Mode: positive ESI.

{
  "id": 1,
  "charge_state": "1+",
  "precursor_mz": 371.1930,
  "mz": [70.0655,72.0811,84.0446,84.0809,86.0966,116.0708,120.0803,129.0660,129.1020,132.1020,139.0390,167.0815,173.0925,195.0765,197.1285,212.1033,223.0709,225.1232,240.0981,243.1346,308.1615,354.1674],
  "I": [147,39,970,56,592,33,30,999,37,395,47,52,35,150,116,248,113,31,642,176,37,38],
  "ann": ["C4H8N+","","C4H6NO+","C5H10N+","C5H12N+","","","C5H9N2O2+","","C6H14NO2+","C7H7O3+","C8H11N2O2+","","C9H11N2O3+","C10H17N2O2+","C9H14N3O3+","C10H11N2O4+","","C10H14N3O4+","C11H19N2O4+","",""]
}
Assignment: Likely formula C16H26N4O6 ([M+H]+, ion C16H27N4O6+). Eluted at 3.7 min.
Structure candidates for C16H26N4O6 [M+H]+, most likely first: CC(C)CC(NC(=O)C(CCC(N)=O)NC(=O)C1CCC(=O)N1)C(=O)O (in silico) (0.09); CCC(C)C(NC(=O)C(CCC(N)=O)NC(=O)C1CCC(=O)N1)C(=O)O (in silico) (0.03); other (0.88)

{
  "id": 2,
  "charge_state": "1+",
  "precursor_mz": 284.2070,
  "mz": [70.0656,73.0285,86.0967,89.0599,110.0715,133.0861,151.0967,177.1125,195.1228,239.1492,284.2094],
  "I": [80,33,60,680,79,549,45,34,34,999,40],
  "ann": ["","","","C4H9O2+","","C6H13O3+","C6H15O4+","","","C10H23O6+ (C2H7N lost)","C12H30NO6+ precursor"]
}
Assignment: Likely formula C12H26O6 ([M+NH4]+, ion C12H30NO6+). Class: Organooxygen compounds. Eluted at 1.6 min.
Structure candidates for C12H26O6 [M+NH4]+, most likely first: 3,6,9,12,15-Pentaoxaheptadecan-1-ol, CCOCCOCCOCCOCCOCCO (0.54); other (0.46)

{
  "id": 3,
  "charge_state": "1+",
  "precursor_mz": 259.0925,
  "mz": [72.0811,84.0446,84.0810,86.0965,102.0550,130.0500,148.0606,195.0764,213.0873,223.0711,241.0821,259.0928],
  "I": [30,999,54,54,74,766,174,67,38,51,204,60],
  "ann": ["","C4H6NO+","C5H10N+","C5H12N+","C4H8NO2+","C5H8NO3+","C5H10NO4+","C9H11N2O3+ (CH2O2 + H2O lost)","","C10H11N2O4+ (2 H2O lost)","C10H13N2O5+ (H2O lost)","C10H15N2O6+ precursor"]
}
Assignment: Ion formula C10H15N2O6+; adduct and structure open. Class: Carboxylic acids and derivatives. Eluted at 0.9 min.

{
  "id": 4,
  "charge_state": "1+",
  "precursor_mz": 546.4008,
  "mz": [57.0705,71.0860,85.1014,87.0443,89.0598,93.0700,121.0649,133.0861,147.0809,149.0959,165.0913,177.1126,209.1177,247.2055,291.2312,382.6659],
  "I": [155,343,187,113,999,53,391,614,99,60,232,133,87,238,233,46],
  "ann": ["C4H9+","C5H11+","C6H13+","C4H7O2+","","C7H9+","C8H9O+","","C10H11O+","C10H13O+","C10H13O2+","","C12H17O3+","C17H27O+","C19H31O2+",""]
}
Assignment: Likely formula C29H52O8 ([M+NH4]+, ion C29H56NO8+). Class: Phenol ethers. Eluted at 11.3 min.
Structure candidates for C29H52O8 [M+NH4]+, most likely first: CCCCCCCCCc1ccc(OCCOCCOCCOCCOCCOCCOCCO)cc1 (0.49); CCCCCCC(C)(C)c1ccc(OCCOCCOCCOCCOCCOCCOCCO)cc1 (0.06); CCC(C)CCC(CC)c1ccc(OCCOCCOCCOCCOCCOCCOCCO)cc1 (0.05); CC(C)CCCCCCc1ccc(OCCOCCOCCOCCOCCOCCOCCO)cc1 (0.03); other (0.37)

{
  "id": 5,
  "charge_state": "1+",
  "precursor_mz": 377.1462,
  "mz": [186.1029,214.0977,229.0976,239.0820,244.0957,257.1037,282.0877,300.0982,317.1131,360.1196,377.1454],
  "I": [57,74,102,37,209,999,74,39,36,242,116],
  "ann": ["C11H12N3+","C12H12N3O+","C13H13N2O2+","","C12H12N4O2+•","C13H13N4O2+","C15H12N3O3+ (C2H9NO3 lost)","","","C17H18N3O6+ (NH3 lost)","C17H21N4O6+ precursor"]
}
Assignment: Ion formula C17H21N4O6+; adduct and structure open. Class: Pteridines and derivatives. Eluted at 5.2 min.

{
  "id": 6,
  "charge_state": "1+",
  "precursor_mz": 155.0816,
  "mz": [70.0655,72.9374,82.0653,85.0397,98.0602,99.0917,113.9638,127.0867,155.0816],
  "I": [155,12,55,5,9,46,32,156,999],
  "ann": ["C4H8N+ (C3H3NO2 lost)","","C5H8N+ (C2H3NO2 lost)","","C5H8NO+ (C2H3NO lost)","C5H11N2+ (C2O2 lost)","","C6H11N2O+ (CO lost)","C7H11N2O2+ precursor"]
}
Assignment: Ion formula C7H11N2O2+; adduct and structure open. Class: Carboxylic acids and derivatives. May be an in-source fragment. Eluted at 1.0 min.

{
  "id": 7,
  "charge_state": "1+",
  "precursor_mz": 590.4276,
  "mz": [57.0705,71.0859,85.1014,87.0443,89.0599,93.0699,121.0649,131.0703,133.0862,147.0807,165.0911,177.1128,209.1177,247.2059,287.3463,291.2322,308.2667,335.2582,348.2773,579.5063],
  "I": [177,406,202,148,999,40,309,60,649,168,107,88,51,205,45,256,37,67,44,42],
  "ann": ["C4H9+","C5H11+","C6H13+","C4H7O2+","","C7H9+","C8H9O+","C6H11O3+","","C10H11O+","C10H13O2+","","C12H17O3+","C17H27O+","","C19H31O2+","","","",""]
}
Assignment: Likely formula C31H56O9 ([M+NH4]+, ion C31H60NO9+). Class: Phenol ethers. Eluted at 11.3 min.
Structure candidates for C31H56O9 [M+NH4]+, most likely first: CCCCCCCCCc1ccc(OCCOCCOCCOCCOCCOCCOCCOCCO)cc1 (0.42); CCCCCCC(C)(C)c1ccc(OCCOCCOCCOCCOCCOCCOCCOCCO)cc1 (0.07); CCC(C)CCC(CC)c1ccc(OCCOCCOCCOCCOCCOCCOCCOCCO)cc1 (0.03); other (0.48)

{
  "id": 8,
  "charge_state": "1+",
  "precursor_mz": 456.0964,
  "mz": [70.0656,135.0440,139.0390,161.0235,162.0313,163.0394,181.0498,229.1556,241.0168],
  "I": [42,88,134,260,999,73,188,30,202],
  "ann": ["","C8H7O2+","C7H7O3+","C9H5O3+","C9H6O3+•","C9H7O3+","C9H9O4+","","C10H9O5S+"]
}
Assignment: Ion C19H22NO10S+; neutral C19H18O10S, RDBE 11; structure open. Eluted at 6.1 min.

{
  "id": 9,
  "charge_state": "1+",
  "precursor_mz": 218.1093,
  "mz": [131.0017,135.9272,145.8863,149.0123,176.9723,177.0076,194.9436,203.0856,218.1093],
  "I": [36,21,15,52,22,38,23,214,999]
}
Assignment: Not annotated. Eluted at 6.9 min.

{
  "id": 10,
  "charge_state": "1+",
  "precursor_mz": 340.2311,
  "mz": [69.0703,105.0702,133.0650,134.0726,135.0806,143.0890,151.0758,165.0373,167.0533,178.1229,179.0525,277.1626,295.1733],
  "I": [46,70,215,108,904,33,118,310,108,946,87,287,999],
  "ann": ["C5H9+","C8H9+","C9H9O+","C9H10O+•","C9H11O+","","C9H11O2+","C9H9OS+","C9H11OS+","C11H16NO+","C10H11OS+","C17H25OS+ (C2H9NO lost)","C17H27O2S+ (C2H7N lost)"]
}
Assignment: Likely formula C19H33NO2S ([M+H]+, ion C19H34NO2S+). Eluted at 6.9 min.

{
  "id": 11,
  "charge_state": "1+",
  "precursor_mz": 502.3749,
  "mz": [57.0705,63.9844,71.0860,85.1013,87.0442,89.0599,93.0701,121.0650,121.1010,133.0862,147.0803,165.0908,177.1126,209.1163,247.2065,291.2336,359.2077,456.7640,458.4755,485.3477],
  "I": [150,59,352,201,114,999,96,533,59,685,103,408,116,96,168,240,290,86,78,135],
  "ann": ["C4H9+","","C5H11+","C6H13+","C4H7O2+","","C7H9+","C8H9O+","C9H13+","","C10H11O+","C10H13O2+","","","C17H27O+","","C18H31O7+","","","C27H49O7+ (NH3 lost)"]
}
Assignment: Ion formula C27H52NO7+; adduct and structure open. Class: Benzene and substituted derivatives. Eluted at 11.4 min.

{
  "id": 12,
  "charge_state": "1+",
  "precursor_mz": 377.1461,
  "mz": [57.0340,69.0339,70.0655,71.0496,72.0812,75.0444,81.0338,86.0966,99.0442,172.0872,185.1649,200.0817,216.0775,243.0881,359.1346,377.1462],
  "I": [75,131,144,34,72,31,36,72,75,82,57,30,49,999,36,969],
  "ann": ["C3H5O+","C4H5O+","","C4H7O+","","C3H7O2+","C5H5O+","","C5H7O2+","C10H10N3+","","C11H10N3O+","C11H10N3O2+","C12H11N4O2+","C17H19N4O5+ (H2O lost)","C17H21N4O6+ precursor"]
}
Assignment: [M+H]+, C17H20N4O6, Cc1cc2nc3c(O)nc(=O)nc-3n(CC(O)C(O)C(O)CO)c2cc1C, Riboflavin [level 2]. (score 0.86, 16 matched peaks). Eluted at 4.3 min.

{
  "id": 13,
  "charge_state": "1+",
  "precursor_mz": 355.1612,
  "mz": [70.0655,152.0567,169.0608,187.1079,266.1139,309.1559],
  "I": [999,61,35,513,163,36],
  "ann": ["C4H8N+","","","C8H15N2O3+","C12H16N3O4+ (C3H7NO2 lost)",""]
}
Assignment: Likely formula C15H22N4O6 ([M+H]+, ion C15H23N4O6+). Class: Polypeptides. Eluted at 1.3 min.
Structure candidates for C15H22N4O6 [M+H]+, most likely first: CC(NC(=O)C1CCCN1C(=O)CNC(=O)C1CCC(=O)N1)C(=O)O (in silico) (0.21); other (0.79)

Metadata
Acquired on: Q Exactive
Preparation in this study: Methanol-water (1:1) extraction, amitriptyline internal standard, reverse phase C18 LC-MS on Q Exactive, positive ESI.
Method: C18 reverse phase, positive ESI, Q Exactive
Treatment: reference chemical mix
Medium: diluted BHI
Extract: methanol-water (1:1)
Setting: anaerobic
Run type: medium control
Time: 0 h
Study: Bacteroides thetaiotaomicron
Tags: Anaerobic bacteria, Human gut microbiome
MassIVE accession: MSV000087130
